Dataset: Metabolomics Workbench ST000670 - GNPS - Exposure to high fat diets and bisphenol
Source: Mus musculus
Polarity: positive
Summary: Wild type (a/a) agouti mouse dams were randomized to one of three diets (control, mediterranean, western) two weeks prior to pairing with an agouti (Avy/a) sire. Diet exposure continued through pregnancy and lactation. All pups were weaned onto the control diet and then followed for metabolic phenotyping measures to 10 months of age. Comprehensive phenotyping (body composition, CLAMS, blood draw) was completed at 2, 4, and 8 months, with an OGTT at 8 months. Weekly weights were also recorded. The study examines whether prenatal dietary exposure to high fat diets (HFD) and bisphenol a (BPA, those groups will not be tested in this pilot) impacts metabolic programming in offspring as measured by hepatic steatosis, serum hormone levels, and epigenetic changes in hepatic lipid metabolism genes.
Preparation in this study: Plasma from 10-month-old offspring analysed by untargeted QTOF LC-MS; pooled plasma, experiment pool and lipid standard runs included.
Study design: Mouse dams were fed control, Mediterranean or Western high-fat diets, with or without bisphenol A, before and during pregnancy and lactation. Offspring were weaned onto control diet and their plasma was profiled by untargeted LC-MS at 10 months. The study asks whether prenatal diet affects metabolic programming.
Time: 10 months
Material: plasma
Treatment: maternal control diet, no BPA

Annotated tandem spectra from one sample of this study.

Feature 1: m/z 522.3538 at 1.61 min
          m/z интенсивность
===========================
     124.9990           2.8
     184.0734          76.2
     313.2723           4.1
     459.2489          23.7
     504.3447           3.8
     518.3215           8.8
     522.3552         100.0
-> The ion is C26H53NO7P+.
Peak assignments: 522.3552: precursor; 504.3447: C26H51NO6P+ (H2O lost); 313.2723: C19H37O3+; 184.0734: C5H15NO4P+

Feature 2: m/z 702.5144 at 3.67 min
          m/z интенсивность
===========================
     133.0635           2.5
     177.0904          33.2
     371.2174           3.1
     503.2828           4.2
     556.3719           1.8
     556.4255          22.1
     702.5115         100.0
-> [M+H]+ of C39H67N5O6: Soblidotin, CCC(C)C(C(CC(=O)N1CCCC1C(OC)C(C)C(=O)NCCc1ccccc1)OC)N(C)C(=O)C(NC(=O)C(C(C)C)N(C)C)C(C)C, or an isomer much like it.
Ranked candidates for C39H67N5O6 [M+H]+: Soblidotin, CCC(C)C(C(CC(=O)N1CCCC1C(OC)C(C)C(=O)NCCc1ccccc1)OC)N(C)C(=O)C(NC(=O)C(C(C)C)N(C)C)C(C)C 0.14; not listed 0.86
Peak assignments: 702.5115: precursor; 556.3719: C32H50N3O5+ (C7H18N2O lost); 371.2174: C18H31N2O6+; 177.0904: C11H13O2+

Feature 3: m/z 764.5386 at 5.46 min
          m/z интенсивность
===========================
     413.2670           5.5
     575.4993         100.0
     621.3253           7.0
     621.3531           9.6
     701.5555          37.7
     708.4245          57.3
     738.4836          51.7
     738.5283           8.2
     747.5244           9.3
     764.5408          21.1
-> Level 3: PG 34:2 | C40H75O10P | [M+NH4]+.
Peak assignments: 764.5408: precursor; 738.5283: C38H77NO10P+ (C2H2 lost)

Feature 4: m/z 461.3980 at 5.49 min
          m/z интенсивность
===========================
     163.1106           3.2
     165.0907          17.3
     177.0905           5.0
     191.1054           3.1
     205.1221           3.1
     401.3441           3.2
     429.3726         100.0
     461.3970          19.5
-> C30H53O3+; most likely C30H52O3 as [M+H]+. No structure assigned. Class: Prenol lipids.
Ranked candidates for C30H52O3 [M+H]+: COC1Cc2c(C)c(O)c(C)c(C)c2OC1(C)CCCC(C)CCCC(C)CCCC(C)C 0.25; COCc1c(C)c(C)c(O)c2c1OC(C)(CCCC(C)CCCC(C)CCCC(C)C)CC2 0.09; COC12OC(C)(CCCC(C)CCCC(C)CCCC(C)C)CCC1=C(C)C(=O)C(C)=C2C 0.06; not listed 0.60
Peak assignments: 461.3970: precursor; 429.3726: C29H49O2+ (CH4O lost); 177.0905: C11H13O2+; 165.0907: C10H13O2+

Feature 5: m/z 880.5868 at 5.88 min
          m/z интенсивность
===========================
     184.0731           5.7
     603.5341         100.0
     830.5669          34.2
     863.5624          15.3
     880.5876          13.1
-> C45H87NO13P+; most likely C45H83O13P as [M+NH4]+. No structure assigned.
Peak assignments: 880.5876: precursor; 863.5624: C45H84O13P+ (NH3 lost); 603.5341: C39H71O4+; 184.0731: C5H15NO4P+

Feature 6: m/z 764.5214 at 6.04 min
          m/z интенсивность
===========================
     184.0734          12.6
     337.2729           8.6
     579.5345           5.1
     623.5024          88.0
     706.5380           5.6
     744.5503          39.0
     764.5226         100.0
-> The ion is C43H75NO8P+. Class: Glycerophospholipids.
Peak assignments: 764.5226: precursor; 623.5024: C41H67O4+ (C2H8NO4P lost); 579.5345: C37H71O4+ (C6H4NO4P lost); 337.2729: C21H37O3+; 184.0734: C5H15NO4P+

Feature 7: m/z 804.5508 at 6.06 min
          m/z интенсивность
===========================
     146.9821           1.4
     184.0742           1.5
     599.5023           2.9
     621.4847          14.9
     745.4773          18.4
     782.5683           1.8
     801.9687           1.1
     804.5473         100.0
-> C44H80NNaO8P+; most likely C44H80NO8P as [M+Na]+. No structure assigned.
Peak assignments: 804.5473: precursor; 745.4773: C41H71NaO8P+ (C3H9N lost); 146.9821: C2H5NaO4P+

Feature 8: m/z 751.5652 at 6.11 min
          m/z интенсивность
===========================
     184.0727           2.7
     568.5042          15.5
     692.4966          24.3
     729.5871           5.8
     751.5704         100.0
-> [M+Na]+ of SM 36:2;O2, C41H81N2O6P.
Peak assignments: 751.5704: precursor; 692.4966: C38H72NNaO6P+ (C3H9N lost)

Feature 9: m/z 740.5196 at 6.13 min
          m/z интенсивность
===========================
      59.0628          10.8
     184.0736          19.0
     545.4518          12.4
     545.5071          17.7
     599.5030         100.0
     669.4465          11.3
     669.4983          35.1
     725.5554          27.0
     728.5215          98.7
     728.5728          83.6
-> The ion is C41H75NO8P+.
Peak assignments: 669.4465: C37H66O8P+ (C4H9N lost); 599.5030: C39H67O4+ (C2H8NO4P lost); 184.0736: C5H15NO4P+

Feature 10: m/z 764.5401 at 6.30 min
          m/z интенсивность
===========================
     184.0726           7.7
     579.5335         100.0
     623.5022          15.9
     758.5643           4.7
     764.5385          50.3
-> Fragments are those of a phosphatidylserine. Mass fits PS 34:0, C40H78NO10P, as [M+H]+.
Peak assignments: 764.5385: precursor; 623.5022: C34H72O7P+ (C6H7NO3 lost); 579.5335: C37H71O4+ (C3H8NO6P lost)

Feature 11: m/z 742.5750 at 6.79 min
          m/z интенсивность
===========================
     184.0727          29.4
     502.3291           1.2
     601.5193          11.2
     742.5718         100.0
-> [M+H]+ of PC O-34:3, C42H80NO7P.
Peak assignments: 742.5718: precursor; 601.5193: C39H69O4+ (C3H12NO3P lost); 184.0727: C5H15NO4P+

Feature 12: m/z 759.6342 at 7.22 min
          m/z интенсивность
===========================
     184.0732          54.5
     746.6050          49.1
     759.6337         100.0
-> [M+H]+ of SM 38:1;O2, C43H87N2O6P.
Peak assignments: 759.6337: precursor; 184.0732: C5H15NO4P+

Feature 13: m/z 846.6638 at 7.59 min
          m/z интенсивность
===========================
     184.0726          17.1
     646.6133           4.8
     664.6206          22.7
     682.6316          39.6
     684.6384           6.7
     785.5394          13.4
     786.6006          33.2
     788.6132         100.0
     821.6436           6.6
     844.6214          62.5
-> No annotation.

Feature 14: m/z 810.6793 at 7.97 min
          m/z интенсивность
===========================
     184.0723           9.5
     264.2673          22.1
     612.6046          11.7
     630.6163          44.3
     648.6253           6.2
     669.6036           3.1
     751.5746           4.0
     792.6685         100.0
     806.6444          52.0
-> [M+H]+ of HexCer 42:2;O2, C48H91NO8.
Peak assignments: 792.6685: C48H90NO7+ (H2O lost); 648.6253: C42H82NO3+ (C6H10O5 lost); 630.6163: C42H80NO2+ (C6H12O6 lost); 264.2673: C18H34N+

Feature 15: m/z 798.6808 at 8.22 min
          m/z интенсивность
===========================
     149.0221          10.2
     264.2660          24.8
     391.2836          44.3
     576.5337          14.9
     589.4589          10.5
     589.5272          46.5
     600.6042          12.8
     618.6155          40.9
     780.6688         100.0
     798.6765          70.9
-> C47H92NO8+; most likely C47H91NO8 as [M+H]+. No structure assigned.
Peak assignments: 798.6765: precursor; 780.6688: C47H90NO7+ (H2O lost); 618.6155: C41H80NO2+ (C6H12O6 lost); 600.6042: C41H78NO+ (C6H14O7 lost); 576.5337: C37H70NO3+; 391.2836: C24H39O4+

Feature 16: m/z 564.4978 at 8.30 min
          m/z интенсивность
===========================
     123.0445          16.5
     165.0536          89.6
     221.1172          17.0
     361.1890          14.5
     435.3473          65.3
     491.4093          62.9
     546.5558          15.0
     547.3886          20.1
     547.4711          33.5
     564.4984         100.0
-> C35H66NO4+; most likely C35H62O4 as [M+NH4]+. No structure assigned.
Ranked candidates for C35H62O4 [M+NH4]+: CCCCCCCCCCCCCCCCCCOC(=O)CCc1cc(C(C)(C)C)c(O)c(C(C)(C)C)c1O (in silico) 0.17; CCCCCCCCCCCCCCCCCCOC(=O)CCc1c(O)cc(C(C)(C)C)c(O)c1C(C)(C)C 0.06; CCCCCCCCCCCCCCCCCCOC(=O)CCc1cc(C(C)(C)C)c(OO)c(C(C)(C)C)c1 0.04; not listed 0.73
Peak assignments: 564.4984: precursor; 547.4711: C35H63O4+ (NH3 lost); 491.4093: C31H55O4+ (C4H11N lost); 435.3473: C27H47O4+ (C8H19N lost); 221.1172: C13H17O3+; 165.0536: C9H9O3+; 123.0445: C7H7O2+

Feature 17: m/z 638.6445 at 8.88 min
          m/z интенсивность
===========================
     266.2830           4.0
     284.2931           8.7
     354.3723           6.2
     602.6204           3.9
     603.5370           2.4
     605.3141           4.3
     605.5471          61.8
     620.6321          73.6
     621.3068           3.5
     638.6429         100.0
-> C41H84NO3+; most likely C41H83NO3 as [M+H]+. No structure assigned. Class: Sphingolipids.
Peak assignments: 638.6429: precursor; 620.6321: C41H82NO2+ (H2O lost); 602.6204: C41H80NO+ (2 H2O lost); 354.3723: C23H48NO+; 284.2931: C18H38NO+; 266.2830: C18H36N+

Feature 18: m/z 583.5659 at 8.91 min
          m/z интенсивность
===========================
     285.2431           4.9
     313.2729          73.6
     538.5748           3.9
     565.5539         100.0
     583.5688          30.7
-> The ion is C37H75O4+.
Peak assignments: 583.5688: precursor; 565.5539: C37H73O3+ (H2O lost); 313.2729: C19H37O3+; 285.2431: C17H33O3+

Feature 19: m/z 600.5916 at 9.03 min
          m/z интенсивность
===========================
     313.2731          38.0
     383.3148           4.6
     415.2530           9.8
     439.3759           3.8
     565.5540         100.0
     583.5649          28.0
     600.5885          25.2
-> C37H78NO4+; most likely C37H74O4 as [M+NH4]+. No structure assigned. Class: Glycerolipids.
Peak assignments: 600.5885: precursor; 583.5649: C37H75O4+ (NH3 lost); 565.5540: C37H73O3+ (H2O + NH3 lost); 313.2731: C19H37O3+

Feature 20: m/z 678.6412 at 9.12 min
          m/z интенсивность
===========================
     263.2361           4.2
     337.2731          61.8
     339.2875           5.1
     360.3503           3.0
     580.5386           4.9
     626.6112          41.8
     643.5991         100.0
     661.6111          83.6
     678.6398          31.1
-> The ion is C43H84NO4+. Class: Glycerolipids.
Peak assignments: 678.6398: precursor; 661.6111: C43H81O4+ (NH3 lost); 643.5991: C43H79O3+ (H2O + NH3 lost); 626.6112: C39H80NO4+ (C4H4 lost); 339.2875: C21H39O3+; 337.2731: C21H37O3+; 263.2361: C18H31O+

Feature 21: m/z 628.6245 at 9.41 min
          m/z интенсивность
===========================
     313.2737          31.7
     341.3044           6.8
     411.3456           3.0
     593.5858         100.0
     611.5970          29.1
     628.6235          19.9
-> C39H82NO4+; most likely C39H78O4 as [M+NH4]+. No structure assigned. Class: Glycerolipids.
Peak assignments: 628.6235: precursor; 611.5970: C39H79O4+ (NH3 lost); 593.5858: C39H77O3+ (H2O + NH3 lost); 341.3044: C21H41O3+; 313.2737: C19H37O3+

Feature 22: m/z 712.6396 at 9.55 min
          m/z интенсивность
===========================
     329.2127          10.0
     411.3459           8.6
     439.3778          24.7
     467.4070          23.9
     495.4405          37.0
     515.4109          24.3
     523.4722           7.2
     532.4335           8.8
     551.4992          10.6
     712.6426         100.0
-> C43H86NO6+; most likely C43H82O6 as [M+NH4]+. No structure assigned.
Peak assignments: 712.6426: precursor; 523.4722: C33H63O4+ (C10H23NO2 lost); 495.4405: C31H59O4+; 467.4070: C29H55O4+; 439.3778: C27H51O4+; 411.3459: C25H47O4+

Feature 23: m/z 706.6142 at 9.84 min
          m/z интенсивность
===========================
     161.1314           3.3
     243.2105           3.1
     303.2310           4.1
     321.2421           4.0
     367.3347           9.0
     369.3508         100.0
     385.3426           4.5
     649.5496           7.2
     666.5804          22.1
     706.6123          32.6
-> The ion is C47H80NO3+. Class: Steroids and steroid derivatives.
Peak assignments: 706.6123: precursor; 666.5804: C44H76NO3+ (C3H4 lost); 369.3508: C27H45+; 367.3347: C27H43+; 303.2310: C20H31O2+

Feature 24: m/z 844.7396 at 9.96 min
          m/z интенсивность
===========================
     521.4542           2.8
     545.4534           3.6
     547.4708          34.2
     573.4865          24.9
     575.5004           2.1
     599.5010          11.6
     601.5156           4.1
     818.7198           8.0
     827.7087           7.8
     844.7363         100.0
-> The ion is C53H98NO6+. Class: Glycerolipids.
Peak assignments: 844.7363: precursor; 827.7087: C53H95O6+ (NH3 lost); 818.7198: C51H96NO6+ (C2H2 lost); 601.5156: C39H69O4+; 599.5010: C39H67O4+; 575.5004: C37H67O4+; 573.4865: C37H65O4+; 547.4708: C35H63O4+; 545.4534: C35H61O4+; 521.4542: C33H61O4+

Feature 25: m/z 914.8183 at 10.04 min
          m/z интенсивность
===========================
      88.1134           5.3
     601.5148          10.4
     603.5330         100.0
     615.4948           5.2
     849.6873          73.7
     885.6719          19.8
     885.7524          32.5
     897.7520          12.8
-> Level 3: TG 55:4 | C58H104O6 | [M+NH4]+. Only the total of carbons and double bonds is known.
Peak assignments: 615.4948: C39H67O5+; 603.5330: C39H71O4+

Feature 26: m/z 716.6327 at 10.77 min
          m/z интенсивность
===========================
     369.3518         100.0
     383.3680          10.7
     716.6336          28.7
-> Fragments are those of a cholesteryl ester. Mass fits CE 22:5, C49H78O2, as [M+NH4]+. Double-bond position and branching are not determined.
Peak assignments: 716.6336: precursor; 383.3680: C28H47+; 369.3518: C27H45+

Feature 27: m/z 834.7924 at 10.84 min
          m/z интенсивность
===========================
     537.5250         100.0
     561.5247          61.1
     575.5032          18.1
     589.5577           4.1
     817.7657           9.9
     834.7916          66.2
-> C53H104NO5+; most likely C53H100O5 as [M+NH4]+. No structure assigned.
Peak assignments: 834.7916: precursor; 817.7657: C53H101O5+ (NH3 lost); 589.5577: C39H73O3+; 561.5247: C37H69O3+; 537.5250: C35H69O3+

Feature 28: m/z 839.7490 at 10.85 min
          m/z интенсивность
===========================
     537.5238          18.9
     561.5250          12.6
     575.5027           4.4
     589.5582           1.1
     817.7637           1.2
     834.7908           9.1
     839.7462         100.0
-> Tentative composition C53H100NaO5+.
Peak assignments: 839.7462: precursor; 589.5582: C39H73O3+; 537.5238: C35H69O3+

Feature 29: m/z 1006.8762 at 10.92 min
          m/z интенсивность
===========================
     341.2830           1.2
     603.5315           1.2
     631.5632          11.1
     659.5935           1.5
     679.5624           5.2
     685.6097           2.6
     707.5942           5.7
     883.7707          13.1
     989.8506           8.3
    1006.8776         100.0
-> Lipid: TG 62:7 (C65H112O6, [M+NH4]+).
Peak assignments: 1006.8776: precursor; 989.8506: C65H113O6+ (NH3 lost); 883.7707: C57H103O6+ (C8H13N lost); 707.5942: C47H79O4+; 685.6097: C45H81O4+; 679.5624: C45H75O4+; 659.5935: C43H79O4+; 631.5632: C41H75O4+; 603.5315: C39H71O4+; 341.2830: C24H37O+

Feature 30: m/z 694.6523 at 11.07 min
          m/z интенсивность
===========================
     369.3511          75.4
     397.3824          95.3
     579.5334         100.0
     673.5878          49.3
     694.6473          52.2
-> The ion is C47H84NO2+.
Peak assignments: 694.6473: precursor; 579.5334: C40H69NO+•; 397.3824: C29H49+; 369.3511: C27H45+

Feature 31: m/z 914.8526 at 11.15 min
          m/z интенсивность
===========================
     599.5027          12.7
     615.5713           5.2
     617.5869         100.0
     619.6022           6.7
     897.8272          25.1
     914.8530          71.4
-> The ion is C59H112NO5+. Class: Glycerolipids.
Peak assignments: 914.8530: precursor; 897.8272: C59H109O5+ (NH3 lost); 619.6022: C41H79O3+; 617.5869: C41H77O3+; 615.5713: C41H75O3+

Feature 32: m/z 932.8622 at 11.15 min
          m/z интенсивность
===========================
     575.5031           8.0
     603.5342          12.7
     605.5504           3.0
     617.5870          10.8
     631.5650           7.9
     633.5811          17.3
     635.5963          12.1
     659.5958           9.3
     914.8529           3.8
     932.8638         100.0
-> The ion is C59H114NO6+.
Peak assignments: 932.8638: precursor; 914.8529: C59H112NO5+ (H2O lost); 659.5958: C43H79O4+; 635.5963: C41H79O4+; 633.5811: C41H77O4+; 631.5650: C41H75O4+; 617.5870: C41H77O3+; 605.5504: C39H73O4+; 603.5342: C39H71O4+; 575.5031: C37H67O4+

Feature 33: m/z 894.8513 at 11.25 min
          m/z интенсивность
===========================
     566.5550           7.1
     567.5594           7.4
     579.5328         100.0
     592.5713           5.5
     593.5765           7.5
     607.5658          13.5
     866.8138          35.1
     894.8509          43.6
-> The ion is C56H112NO6+.
Peak assignments: 894.8509: precursor; 866.8138: C54H108NO6+ (C2H4 lost); 607.5658: C39H75O4+; 579.5328: C37H71O4+

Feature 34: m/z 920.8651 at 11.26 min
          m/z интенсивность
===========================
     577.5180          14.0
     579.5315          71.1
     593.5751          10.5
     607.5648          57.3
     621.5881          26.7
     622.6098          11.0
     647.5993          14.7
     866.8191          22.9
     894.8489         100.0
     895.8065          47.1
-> The ion is C58H114NO6+.
Peak assignments: 894.8489: C56H112NO6+ (C2H2 lost); 866.8191: C54H108NO6+ (C4H6 lost); 647.5993: C42H79O4+; 622.6098: C40H80NO3+; 607.5648: C39H75O4+; 579.5315: C37H71O4+; 577.5180: C37H69O4+

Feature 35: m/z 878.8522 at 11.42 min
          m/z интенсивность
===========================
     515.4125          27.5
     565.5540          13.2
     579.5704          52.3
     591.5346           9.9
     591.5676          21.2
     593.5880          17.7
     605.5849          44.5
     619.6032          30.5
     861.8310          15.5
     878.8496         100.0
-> C56H112NO5+; most likely C56H108O5 as [M+NH4]+. No structure assigned.
Peak assignments: 878.8496: precursor; 861.8310: C56H109O5+ (NH3 lost); 619.6032: C41H79O3+; 605.5849: C40H77O3+; 593.5880: C39H77O3+; 591.5676: C39H75O3+; 579.5704: C38H75O3+; 565.5540: C37H73O3+

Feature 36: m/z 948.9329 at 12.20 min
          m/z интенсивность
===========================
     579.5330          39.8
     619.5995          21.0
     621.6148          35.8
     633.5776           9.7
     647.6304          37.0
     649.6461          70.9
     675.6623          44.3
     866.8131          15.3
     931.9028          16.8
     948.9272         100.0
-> Tentative composition C61H122NO5+.
Peak assignments: 948.9272: precursor; 931.9028: C61H119O5+ (NH3 lost); 675.6623: C45H87O3+; 649.6461: C43H85O3+; 647.6304: C43H83O3+; 621.6148: C41H81O3+; 619.5995: C41H79O3+; 579.5330: C37H71O4+
